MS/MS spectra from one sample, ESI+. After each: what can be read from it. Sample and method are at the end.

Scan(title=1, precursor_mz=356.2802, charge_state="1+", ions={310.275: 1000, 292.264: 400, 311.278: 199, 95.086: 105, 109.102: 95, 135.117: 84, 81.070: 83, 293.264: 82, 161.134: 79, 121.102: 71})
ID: Likely formula C20H37NO4 ([M+H]+, ion C20H38NO4+). (p = 0.93). Observed at 5.0 min.
Assigned peaks: 310.275 C19H36NO2+ (CH2O2 lost); 292.264 C19H34NO+ (CH2O2 + H2O lost); 161.134 C12H17+ (C8H21NO4 lost); 135.117 C10H15+; 121.102 C9H13+; 109.102 C8H13+; 95.086 C7H11+; 81.070 C6H9+
Ranked candidates for C20H37NO4 [M+H]+: NC(CCCCCCCCC=CCCCCCCCC(=O)O)C(=O)O (in silico) 0.15; 18-(carboxymethylamino)octadec-9-enoic acid, O=C(O)CCCCCCCC=CCCCCCCCCNCC(=O)O 0.11; none of these 0.74

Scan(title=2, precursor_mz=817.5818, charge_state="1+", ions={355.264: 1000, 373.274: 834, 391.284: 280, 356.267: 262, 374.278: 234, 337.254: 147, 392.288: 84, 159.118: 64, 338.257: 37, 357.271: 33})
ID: Ion formula probably C48H81O10+. (p = 0.72). Observed at 4.9 min.
Assigned peaks: 391.284 C24H39O4+; 373.274 C24H37O3+; 355.264 C24H35O2+; 337.254 C24H33O+; 159.118 C12H15+
Ranked candidates for C24H40O5 [2M+H]+: cholic acid, CC(CCC(=O)O)C1CCC2C3C(O)CC4CC(O)CCC4(C)C3CC(O)C12C 0.30; none of these 0.70

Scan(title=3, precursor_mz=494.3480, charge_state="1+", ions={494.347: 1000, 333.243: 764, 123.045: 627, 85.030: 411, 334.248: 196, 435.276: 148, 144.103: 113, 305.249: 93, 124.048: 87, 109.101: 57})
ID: [M+H]+ of CAR 21:4;O2, C28H47NO6 (rule-based lipid annotation). Observed at 5.5 min.
Assigned peaks: 494.347 C28H48NO6+ precursor; 435.276 C25H39O6+ (C3H9N lost); 333.243 C21H33O3+ (C7H15NO3 lost); 305.249 C20H33O2+ (C8H15NO4 lost); 144.103 C7H14NO2+; 123.045 C7H7O2+; 109.101 C8H13+; 85.030 C4H5O2+

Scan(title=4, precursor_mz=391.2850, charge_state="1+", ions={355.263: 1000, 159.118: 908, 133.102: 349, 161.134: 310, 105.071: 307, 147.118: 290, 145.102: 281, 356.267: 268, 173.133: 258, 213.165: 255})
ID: Composition C24H39O4+; not identified further. Class: Steroids and steroid derivatives. (p = 1.00). Observed at 4.9 min.
Assigned peaks: 355.263 C24H35O2+ (2 H2O lost); 213.165 C16H21+ (C8H18O4 lost); 173.133 C13H17+; 161.134 C12H17+; 159.118 C12H15+; 147.118 C11H15+; 145.102 C11H13+; 133.102 C10H13+; 105.071 C8H9+

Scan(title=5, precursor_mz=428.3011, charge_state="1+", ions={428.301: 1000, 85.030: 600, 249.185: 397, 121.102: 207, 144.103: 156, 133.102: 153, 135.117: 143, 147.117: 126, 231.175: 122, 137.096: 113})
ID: acylcarnitine; CAR 16:2;O2; C23H41NO6; [M+H]+. Observed at 4.9 min.
Assigned peaks: 428.301 C23H42NO6+ precursor; 249.185 C16H25O2+ (C7H17NO4 lost); 231.175 C16H23O+ (C7H19NO5 lost); 147.117 C11H15+; 144.103 C7H14NO2+; 137.096 C9H13O+; 135.117 C10H15+; 133.102 C10H13+; 121.102 C9H13+; 85.030 C4H5O2+

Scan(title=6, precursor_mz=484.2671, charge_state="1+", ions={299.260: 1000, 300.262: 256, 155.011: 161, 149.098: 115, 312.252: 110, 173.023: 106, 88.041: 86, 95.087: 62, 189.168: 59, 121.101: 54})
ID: Composition C21H43NO9P+; not identified further. Class: Glycerophospholipids. (p = 1.00). Observed at 5.9 min.
Assigned peaks: 299.260 C18H35O3+ (C3H8NO6P lost); 155.011 C3H8O5P+; 149.098 C10H13O+; 121.101 C9H13+; 95.087 C7H11+; 88.041 C3H6NO2+

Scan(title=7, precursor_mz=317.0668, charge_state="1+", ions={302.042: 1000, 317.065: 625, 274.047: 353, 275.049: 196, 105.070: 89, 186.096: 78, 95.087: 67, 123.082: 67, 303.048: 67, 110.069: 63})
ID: Composition C16H13O7+; not identified further. Class: Flavonoids. (p = 0.99). Observed at 4.1 min.
Assigned peaks: 317.065 C16H13O7+ precursor; 105.070 C8H9+

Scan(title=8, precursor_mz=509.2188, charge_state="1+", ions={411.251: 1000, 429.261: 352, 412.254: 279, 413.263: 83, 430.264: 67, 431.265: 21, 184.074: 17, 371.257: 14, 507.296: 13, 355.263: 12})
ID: Likely formula C24H38O8S ([M+Na]+, ion C24H38NaO8S+). Class: Steroids and steroid derivatives. (p = 0.99). Observed at 4.4 min.
Assigned peaks: 429.261 C24H38NaO5+ (SO3 lost); 411.251 C24H36NaO4+ (H2O4S lost)
Ranked candidates for C24H38O8S [M+Na]+: CC(CCC(=O)O)C1CCC2C3C(O)CC4CC(OS(=O)(=O)O)CCC4(C)C3CC(=O)C12C (in silico) 0.13; CC(CCC(=O)O)C1CCC2C3C(OS(=O)(=O)O)CC4CC(=O)CCC4(C)C3CC(O)C12C 0.13; CC(CCC(=O)O)C1CCC2C3C(=O)CC4CC(O)CCC4(C)C3CC(OS(=O)(=O)O)C12C (in silico) 0.03; none of these 0.71

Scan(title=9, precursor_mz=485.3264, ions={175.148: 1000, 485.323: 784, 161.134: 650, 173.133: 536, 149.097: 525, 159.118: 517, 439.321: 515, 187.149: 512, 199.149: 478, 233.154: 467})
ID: Unknown. Observed at 5.9 min.

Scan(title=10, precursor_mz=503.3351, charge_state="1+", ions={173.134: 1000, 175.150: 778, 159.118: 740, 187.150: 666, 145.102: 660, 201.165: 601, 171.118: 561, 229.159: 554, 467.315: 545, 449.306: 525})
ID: Tentative: ilexgeninA (C30H46O6, [M+H]+), CC1CCC2(C(=O)O)CCC3(C)C(=CCC4C5(C)CCC(O)C(C)(C(=O)O)C5CCC43C)C2C1(C)O, or a close isomer. (Prenol lipids). Observed at 4.9 min.
Assigned peaks: 467.315 C30H43O4+ (2 H2O lost); 201.165 C15H21+; 187.150 C14H19+; 175.150 C13H19+; 173.134 C13H17+; 171.118 C13H15+; 159.118 C12H15+; 145.102 C11H13+

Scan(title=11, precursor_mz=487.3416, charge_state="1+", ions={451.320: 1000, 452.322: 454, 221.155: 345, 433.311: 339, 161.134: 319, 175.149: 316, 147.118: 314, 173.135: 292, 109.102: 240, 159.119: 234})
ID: Composition C30H47O5+; not identified further. (p = 0.99). Observed at 6.2 min.
Assigned peaks: 451.320 C30H43O3+ (2 H2O lost); 433.311 C30H41O2+ (3 H2O lost); 221.155 C14H21O2+; 175.149 C13H19+; 173.135 C13H17+; 161.134 C12H17+; 159.119 C12H15+; 147.118 C11H15+; 109.102 C8H13+

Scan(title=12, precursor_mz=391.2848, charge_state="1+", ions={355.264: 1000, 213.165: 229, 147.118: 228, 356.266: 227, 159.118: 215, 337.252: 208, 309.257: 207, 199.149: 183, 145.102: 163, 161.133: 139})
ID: [M+H-H2O]+ of cholic acid (C24H40O5); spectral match. CC(CCC(=O)O)C1CCC2C3C(O)CC4CC(O)CCC4(C)C3CC(O)C12C The isomer Cygnocholic acid (CC(CCC(=O)O)C1CC(O)C2C3C(O)CC4CC(O)CCC4(C)C3CCC12C) fits about as well. (Lipids and lipid-like molecules / Steroids and steroid derivatives). Observed at 4.5 min.
Assigned peaks: 355.264 C24H35O2+ (2 H2O lost); 337.252 C24H33O+ (3 H2O lost); 309.257 C23H33+ (CH6O4 lost); 213.165 C16H21+ (C8H18O4 lost); 199.149 C15H19+ (C9H20O4 lost); 161.133 C12H17+; 159.118 C12H15+; 147.118 C11H15+; 145.102 C11H13+

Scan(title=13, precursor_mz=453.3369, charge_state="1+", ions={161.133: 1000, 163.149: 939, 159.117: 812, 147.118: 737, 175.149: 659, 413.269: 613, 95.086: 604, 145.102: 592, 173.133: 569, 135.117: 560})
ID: Composition C30H45O3+; not identified further. (p = 1.00). Observed at 5.6 min.
Assigned peaks: 175.149 C13H19+; 173.133 C13H17+; 163.149 C12H19+; 161.133 C12H17+; 159.117 C12H15+; 147.118 C11H15+; 145.102 C11H13+; 135.117 C10H15+; 95.086 C7H11+

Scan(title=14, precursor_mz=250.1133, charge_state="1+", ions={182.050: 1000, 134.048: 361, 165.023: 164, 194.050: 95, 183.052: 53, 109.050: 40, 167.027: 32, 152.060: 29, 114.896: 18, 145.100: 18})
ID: Likely formula C11H15N5S ([M+H]+, ion C11H16N5S+). Class: Imidazopyrimidines. (p = 0.98). Observed at 4.4 min.
Assigned peaks: 194.050 C7H8N5S+ (C4H8 lost); 182.050 C6H8N5S+ (C5H8 lost); 165.023 C6H5N4S+ (C5H11N lost); 134.048 C5H4N5+ (C6H12S lost)
Ranked candidates for C11H15N5S [M+H]+: N-(3-methylbut-2-enyl)-2-methylsulfanyl-7H-purin-6-amine, CSc1nc(NCC=C(C)C)c2[nH]cnc2n1 0.34; none of these 0.66

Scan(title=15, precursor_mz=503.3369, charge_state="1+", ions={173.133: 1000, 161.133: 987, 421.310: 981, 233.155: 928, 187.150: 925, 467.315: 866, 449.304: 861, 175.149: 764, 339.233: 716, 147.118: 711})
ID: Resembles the [M+H]+ spectrum of a known compound (CC1CCC2(C(=O)O)CCC3(C)C(=CCC4C5(C)C(O)C(O)C(O)C(C)(C)C5CCC43C)C2C1(C)O, m/z 505.3524); the precursor differs by -H2. (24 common, 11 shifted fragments) Ion C30H47O6+, neutral C30H46O6. The link is tentative. Observed at 5.4 min.
Assigned peaks: 467.315 C30H43O4+ (2 H2O lost); 449.304 C30H41O3+ (3 H2O lost); 421.310 C29H41O2+ (CH6O4 lost); 187.150 C14H19+; 175.149 C13H19+; 173.133 C13H17+; 161.133 C12H17+; 147.118 C11H15+

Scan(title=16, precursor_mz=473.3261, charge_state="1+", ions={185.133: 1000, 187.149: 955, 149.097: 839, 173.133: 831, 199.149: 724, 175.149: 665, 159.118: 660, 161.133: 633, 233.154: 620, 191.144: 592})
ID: Likely formula C29H44O5 ([M+H]+, ion C29H45O5+). (p = 0.91). Observed at 5.1 min.
Assigned peaks: 233.154 C15H21O2+; 199.149 C15H19+; 191.144 C13H19O+; 187.149 C14H19+; 185.133 C14H17+; 175.149 C13H19+; 173.133 C13H17+; 161.133 C12H17+; 159.118 C12H15+; 149.097 C10H13O+

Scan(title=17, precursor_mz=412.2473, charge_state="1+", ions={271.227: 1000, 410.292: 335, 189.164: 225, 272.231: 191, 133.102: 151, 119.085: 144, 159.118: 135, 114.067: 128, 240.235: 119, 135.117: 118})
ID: Fragments are those of a lysophosphatidylethanolamine. Mass fits LPE 13:0, C18H38NO7P, as [M+H]+. Observed at 5.4 min.
Assigned peaks: 271.227 C16H31O3+ (C2H8NO4P lost); 240.235 C15H30NO+ (C3H9O6P lost); 189.164 C14H21+; 159.118 C12H15+; 135.117 C10H15+; 133.102 C10H13+; 119.085 C9H11+

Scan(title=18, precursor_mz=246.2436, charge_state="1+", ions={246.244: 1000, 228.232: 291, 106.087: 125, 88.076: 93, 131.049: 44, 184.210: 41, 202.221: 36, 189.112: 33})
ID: Composition C14H32NO2+; not identified further. (p = 1.00). Observed at 4.5 min.
Assigned peaks: 246.244 C14H32NO2+ precursor; 228.232 C14H30NO+ (H2O lost)

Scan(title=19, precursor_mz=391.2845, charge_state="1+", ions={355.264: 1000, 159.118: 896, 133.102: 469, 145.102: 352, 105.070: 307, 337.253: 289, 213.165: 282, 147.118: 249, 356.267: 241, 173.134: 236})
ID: Likely formula C24H38O4 ([M+H]+, ion C24H39O4+). Class: Steroids and steroid derivatives. (p = 0.80). Observed at 5.5 min.
Assigned peaks: 355.264 C24H35O2+ (2 H2O lost); 337.253 C24H33O+ (3 H2O lost); 213.165 C16H21+ (C8H18O4 lost); 173.134 C13H17+; 159.118 C12H15+; 147.118 C11H15+; 145.102 C11H13+; 133.102 C10H13+; 105.070 C8H9+
Ranked candidates: CC(CCC(=O)O)C1CCC2C3CC(=O)C4CC(O)CCC4(C)C3CCC12C as [M+H]+ 0.16; 3beta,7beta-Dihydroxychol-5-en-24-oic Acid, CC(CCC(=O)O)C1CCC2C3C(O)C=C4CC(O)CCC4(C)C3CCC12C as [M+H]+ 0.06; Muricholic acid, CC(CCC(=O)O)C1CCC2C3C(O)C(O)C4CC(O)CCC4(C)C3CCC12C as [M+H-H2O]+ 0.04; 12alpha-hydroxy-3-oxo-5beta-cholan-24-oate, CC(CCC(=O)O)C1CCC2C3CCC4CC(=O)CCC4(C)C3CC(O)C12C as [M+H]+ 0.04; none of these 0.70

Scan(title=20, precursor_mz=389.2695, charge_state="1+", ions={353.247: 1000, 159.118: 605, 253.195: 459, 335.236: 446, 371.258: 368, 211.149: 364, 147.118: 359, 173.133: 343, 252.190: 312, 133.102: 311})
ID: Composition C24H37O4+; not identified further. Class: Steroids and steroid derivatives. (p = 0.99). Observed at 4.1 min.
Assigned peaks: 371.258 C24H35O3+ (H2O lost); 353.247 C24H33O2+ (2 H2O lost); 253.195 C19H25+ (C5H12O4 lost); 211.149 C16H19+ (C8H18O4 lost); 173.133 C13H17+; 159.118 C12H15+; 147.118 C11H15+; 133.102 C10H13+

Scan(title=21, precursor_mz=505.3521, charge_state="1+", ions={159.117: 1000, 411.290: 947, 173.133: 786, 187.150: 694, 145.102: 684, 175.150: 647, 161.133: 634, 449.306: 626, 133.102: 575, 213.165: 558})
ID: Likely formula C30H48O6 ([M+H]+, ion C30H49O6+). Class: Prenol lipids. (p = 0.95). Observed at 5.3 min.
Assigned peaks: 411.290 C27H39O3+ (C3H10O3 lost); 213.165 C16H21+; 187.150 C14H19+; 175.150 C13H19+; 173.133 C13H17+; 161.133 C12H17+; 159.117 C12H15+; 145.102 C11H13+; 133.102 C10H13+
Ranked candidates for C30H48O6 [M+H]+: Myrianthic acid, CC1CCC2(C(=O)O)CCC3(C)C(=CCC4C5(C)CC(O)C(O)C(C)(CO)C5CCC43C)C2C1(C)O 0.11; 1,2,3,19-Tetrahydroxyurs-12-en-28-oic acid, CC1CCC2(C(=O)O)CCC3(C)C(=CCC4C5(C)C(O)C(O)C(O)C(C)(C)C5CCC43C)C2C1(C)O 0.03; none of these 0.86

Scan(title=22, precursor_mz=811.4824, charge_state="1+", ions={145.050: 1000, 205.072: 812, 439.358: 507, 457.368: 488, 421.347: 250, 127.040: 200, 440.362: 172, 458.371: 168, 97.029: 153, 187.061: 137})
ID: Likely formula C43H70O14 ([M+H]+, ion C43H71O14+). Class: Prenol lipids. (p = 0.94). Observed at 5.4 min.
Assigned peaks: 457.368 C30H49O3+; 439.358 C30H47O2+; 421.347 C30H45O+; 205.072 C8H13O6+; 187.061 C8H11O5+; 145.050 C6H9O4+; 127.040 C6H7O3+; 97.029 C5H5O2+

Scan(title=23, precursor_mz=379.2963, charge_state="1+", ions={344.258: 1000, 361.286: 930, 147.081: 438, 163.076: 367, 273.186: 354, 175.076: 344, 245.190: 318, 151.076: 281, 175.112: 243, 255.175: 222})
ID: Ion formula probably C22H39N2O3+. (p = 0.54). Observed at 4.8 min.
Assigned peaks: 361.286 C22H37N2O2+ (H2O lost); 344.258 C22H34NO2+ (H2O + NH3 lost); 245.190 C17H25O+ (C5H14N2O2 lost); 175.112 C12H15O+; 175.076 C11H11O2+; 163.076 C10H11O2+; 151.076 C9H11O2+; 147.081 C10H11O+

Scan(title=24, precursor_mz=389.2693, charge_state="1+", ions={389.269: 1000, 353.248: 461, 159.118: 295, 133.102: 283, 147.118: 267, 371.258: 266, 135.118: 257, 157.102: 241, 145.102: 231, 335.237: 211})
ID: Composition C24H37O4+; not identified further. Class: Steroids and steroid derivatives. (p = 1.00). Observed at 5.1 min.
Assigned peaks: 389.269 C24H37O4+ precursor; 371.258 C24H35O3+ (H2O lost); 353.248 C24H33O2+ (2 H2O lost); 335.237 C24H31O+ (3 H2O lost); 159.118 C12H15+; 157.102 C12H13+; 147.118 C11H15+; 145.102 C11H13+; 135.118 C10H15+; 133.102 C10H13+

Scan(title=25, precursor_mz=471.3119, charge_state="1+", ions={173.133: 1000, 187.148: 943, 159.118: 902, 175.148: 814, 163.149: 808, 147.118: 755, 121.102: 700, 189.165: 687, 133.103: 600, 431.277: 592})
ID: Likely formula C29H42O5 ([M+H]+, ion C29H43O5+). (p = 0.82). Observed at 4.9 min.
Assigned peaks: 189.165 C14H21+; 187.148 C14H19+; 175.148 C13H19+; 173.133 C13H17+; 163.149 C12H19+; 159.118 C12H15+; 147.118 C11H15+; 133.103 C10H13+; 121.102 C9H13+

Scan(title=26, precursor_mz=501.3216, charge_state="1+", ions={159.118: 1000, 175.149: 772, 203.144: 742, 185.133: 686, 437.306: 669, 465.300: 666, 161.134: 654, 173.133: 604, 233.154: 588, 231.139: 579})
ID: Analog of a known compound (CC1CCC2(C(=O)O)CCC3(C)C(=CCC4C5(C)C(O)C(O)C(O)C(C)(C)C5CCC43C)C2C1(C)O); mass difference -4.0313, -H4. (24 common, 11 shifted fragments) So [M+H]+ of C30H44O6. The formula is firmer than the structure. Observed at 5.6 min.
Assigned peaks: 465.300 C30H41O4+ (2 H2O lost); 437.306 C29H41O3+ (CH2O2 + H2O lost); 203.144 C14H19O+; 185.133 C14H17+; 175.149 C13H19+; 173.133 C13H17+; 161.134 C12H17+; 159.118 C12H15+

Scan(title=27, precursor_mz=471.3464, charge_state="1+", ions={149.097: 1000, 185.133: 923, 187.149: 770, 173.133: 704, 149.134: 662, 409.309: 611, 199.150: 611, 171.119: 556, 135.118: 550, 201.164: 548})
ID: Composition C30H47O4+; not identified further. (p = 0.92). Observed at 5.5 min.
Assigned peaks: 409.309 C28H41O2+ (C2H6O2 lost); 201.164 C15H21+; 199.150 C15H19+; 187.149 C14H19+; 185.133 C14H17+; 173.133 C13H17+; 171.119 C13H15+; 149.134 C11H17+; 149.097 C10H13O+; 135.118 C10H15+

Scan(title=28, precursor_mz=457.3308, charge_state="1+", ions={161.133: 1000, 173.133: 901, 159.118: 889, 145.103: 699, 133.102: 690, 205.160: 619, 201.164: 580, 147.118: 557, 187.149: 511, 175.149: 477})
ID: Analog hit: 3-Hydroxy-11-ursen-28,13-olide | CC1CCC23CCC4(C)C5(C)CCC6C(C)(C)C(O)CCC6(C)C5C=CC4(OC2=O)C3C1C | [M+H]+ | delta +1.9793 | +O -CH2. (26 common, 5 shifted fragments) So [M+H]+ of C29H44O4. Treat the relationship as a lead only. Observed at 5.0 min.
Assigned peaks: 205.160 C14H21O+; 201.164 C15H21+; 187.149 C14H19+; 175.149 C13H19+; 173.133 C13H17+; 161.133 C12H17+; 159.118 C12H15+; 147.118 C11H15+; 145.103 C11H13+; 133.102 C10H13+

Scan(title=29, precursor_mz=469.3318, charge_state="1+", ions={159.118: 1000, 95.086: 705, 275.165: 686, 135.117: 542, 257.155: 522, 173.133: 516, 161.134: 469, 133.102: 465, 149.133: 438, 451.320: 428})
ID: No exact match. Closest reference: Maslinic acid, CC1(C)CCC2(C(=O)O)CCC3(C)C(=CCC4C5(C)CC(O)C(O)C(C)(C)C5CCC43C)C2C1 ([M+H-H2O]+ 455.3520), shifted by +13.9793 (+O -H2). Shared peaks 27, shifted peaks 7. Ion formula C30H45O4+. Treat the relationship as a lead only. Observed at 5.6 min.
Assigned peaks: 451.320 C30H43O3+ (H2O lost); 275.165 C17H23O3+ (C13H22O lost); 173.133 C13H17+; 161.134 C12H17+; 159.118 C12H15+; 149.133 C11H17+; 135.117 C10H15+; 133.102 C10H13+; 95.086 C7H11+

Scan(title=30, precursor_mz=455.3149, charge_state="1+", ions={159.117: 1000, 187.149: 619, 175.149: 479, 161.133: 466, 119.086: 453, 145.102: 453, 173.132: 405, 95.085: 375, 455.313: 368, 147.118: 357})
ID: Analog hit: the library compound | C=C(C)C1CCC2(C(=O)O)CCC3(C)C(CCC4C5(C)CCC(=O)C(C)(C)C5C(O)CC43C)C12 | [M+H-H2O]+ | delta +1.9793 | +O -CH2. 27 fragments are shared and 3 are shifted. Ion formula C29H43O4+. The link is tentative. Observed at 5.2 min.
Assigned peaks: 187.149 C14H19+; 175.149 C13H19+; 173.132 C13H17+; 161.133 C12H17+; 159.117 C12H15+; 147.118 C11H15+; 145.102 C11H13+; 119.086 C9H11+

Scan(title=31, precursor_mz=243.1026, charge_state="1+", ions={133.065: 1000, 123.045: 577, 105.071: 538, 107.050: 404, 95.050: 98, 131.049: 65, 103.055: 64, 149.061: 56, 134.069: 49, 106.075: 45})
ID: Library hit: Equol; C15H14O3; [M+H]+; Oc1ccc(C2COc3cc(O)ccc3C2)cc1. Compound class: Phenylpropanoids and polyketides > Isoflavonoids. Observed at 4.3 min.
Assigned peaks: 149.061 C9H9O2+ (piece *C1COc2cc(O)ccc2C1); 133.065 C9H9O+ (C6H6O2 lost); 123.045 C7H7O2+ (C8H8O lost); 107.050 C7H7O+ hydroxybenzyl; 105.071 C8H9+ (C7H6O3 lost); 103.055 C8H7+ (C7H8O3 lost); 95.050 C6H7O+ (piece *c1ccc(O)cc1)

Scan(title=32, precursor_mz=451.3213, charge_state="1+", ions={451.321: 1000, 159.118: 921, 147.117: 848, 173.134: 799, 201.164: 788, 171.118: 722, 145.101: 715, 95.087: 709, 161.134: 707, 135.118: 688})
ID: Composition C30H43O3+; not identified further. (p = 1.00). Observed at 5.9 min.
Assigned peaks: 451.321 C30H43O3+ precursor; 201.164 C15H21+; 173.134 C13H17+; 171.118 C13H15+; 161.134 C12H17+; 159.118 C12H15+; 147.117 C11H15+; 145.101 C11H13+; 135.118 C10H15+; 95.087 C7H11+

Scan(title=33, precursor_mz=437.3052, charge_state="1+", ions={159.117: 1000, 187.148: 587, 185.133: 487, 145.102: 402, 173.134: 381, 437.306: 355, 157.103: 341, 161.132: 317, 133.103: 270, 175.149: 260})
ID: Composition C29H41O3+; not identified further. (p = 1.00). Observed at 5.2 min.
Assigned peaks: 437.306 C29H41O3+ precursor; 187.148 C14H19+; 185.133 C14H17+; 175.149 C13H19+; 173.134 C13H17+; 161.132 C12H17+; 159.117 C12H15+; 157.103 C12H13+; 145.102 C11H13+; 133.103 C10H13+

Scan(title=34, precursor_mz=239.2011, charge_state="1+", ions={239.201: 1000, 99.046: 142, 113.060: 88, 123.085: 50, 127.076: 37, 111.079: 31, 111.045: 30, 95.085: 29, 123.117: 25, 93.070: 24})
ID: Likely formula C15H26O2 ([M+H]+, ion C15H27O2+). (p = 0.94). Observed at 6.1 min.
Assigned peaks: 239.201 C15H27O2+ precursor; 127.076 C7H11O2+ (C8H16 lost); 123.117 C9H15+ (C6H12O2 lost); 113.060 C6H9O2+ (C9H18 lost); 111.045 C6H7O2+ (C9H20 lost); 99.046 C5H7O2+ (C10H20 lost); 93.070 C7H9+ (C8H18O2 lost)
Ranked candidates for C15H26O2 [M+H]+: 2-decylcyclopentane-1,3-dione, CCCCCCCCCCC1C(=O)CCC1=O 0.24; 5-undecyl-3H-furan-2-one, CCCCCCCCCCCC1=CCC(=O)O1 0.11; 4-undecyl-2H-furan-5-one, CCCCCCCCCCCC1=CCOC1=O 0.08; 2-decyl-5-methylfuran-3-one, CCCCCCCCCCC1OC(C)=CC1=O 0.07; none of these 0.50

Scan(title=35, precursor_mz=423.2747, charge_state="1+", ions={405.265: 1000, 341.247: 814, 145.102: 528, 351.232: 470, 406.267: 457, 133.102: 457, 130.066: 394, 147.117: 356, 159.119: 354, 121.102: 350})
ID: Ion formula probably C24H39O6+. (p = 0.54). Observed at 5.1 min.
Assigned peaks: 405.265 C24H37O5+ (H2O lost); 351.232 C24H31O2+ (H8O4 lost); 341.247 C23H33O2+ (CH6O4 lost); 159.119 C12H15+; 147.117 C11H15+; 145.102 C11H13+; 133.102 C10H13+; 121.102 C9H13+

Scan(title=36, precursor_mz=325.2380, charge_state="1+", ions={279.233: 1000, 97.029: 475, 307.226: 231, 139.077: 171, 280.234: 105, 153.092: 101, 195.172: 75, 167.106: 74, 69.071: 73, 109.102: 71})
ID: Likely formula C19H32O4 ([M+H]+, ion C19H33O4+). (p = 0.87). Observed at 6.3 min.
Assigned peaks: 307.226 C19H31O3+ (H2O lost); 279.233 C18H31O2+ (CH2O2 lost); 153.092 C9H13O2+ (C10H20O2 lost); 139.077 C8H11O2+ (C11H22O2 lost); 109.102 C8H13+; 97.029 C5H5O2+; 69.071 C5H9+

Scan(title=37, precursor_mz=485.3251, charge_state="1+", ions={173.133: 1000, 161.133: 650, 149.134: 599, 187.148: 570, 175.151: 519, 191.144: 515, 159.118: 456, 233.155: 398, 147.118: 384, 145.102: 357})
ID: Likely formula C30H44O5 ([M+H]+, ion C30H45O5+). (p = 0.84). Observed at 4.8 min.
Assigned peaks: 233.155 C15H21O2+; 191.144 C13H19O+; 187.148 C14H19+; 175.151 C13H19+; 173.133 C13H17+; 161.133 C12H17+; 159.118 C12H15+; 149.134 C11H17+; 147.118 C11H15+; 145.102 C11H13+

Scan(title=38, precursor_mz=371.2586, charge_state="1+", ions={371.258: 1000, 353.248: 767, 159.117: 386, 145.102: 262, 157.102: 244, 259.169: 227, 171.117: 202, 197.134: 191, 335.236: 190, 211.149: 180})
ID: Composition C24H35O3+; not identified further. Class: Steroids and steroid derivatives. (p = 1.00). Observed at 4.4 min.
Assigned peaks: 371.258 C24H35O3+ precursor; 353.248 C24H33O2+ (H2O lost); 259.169 C17H23O2+ (C7H12O lost); 211.149 C16H19+ (C8H16O3 lost); 197.134 C15H17+ (C9H18O3 lost); 171.117 C13H15+; 159.117 C12H15+; 157.102 C12H13+; 145.102 C11H13+

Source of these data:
Organism: Mus musculus
Mass spectrometer: maXis
Health: healthy
Method: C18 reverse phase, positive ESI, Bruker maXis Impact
Treatment: Salmonella infection
Time: day 15
Material: feces
Sex: female
Extract: 50% methanol
Title: SEED - Mouse Fecal Samples
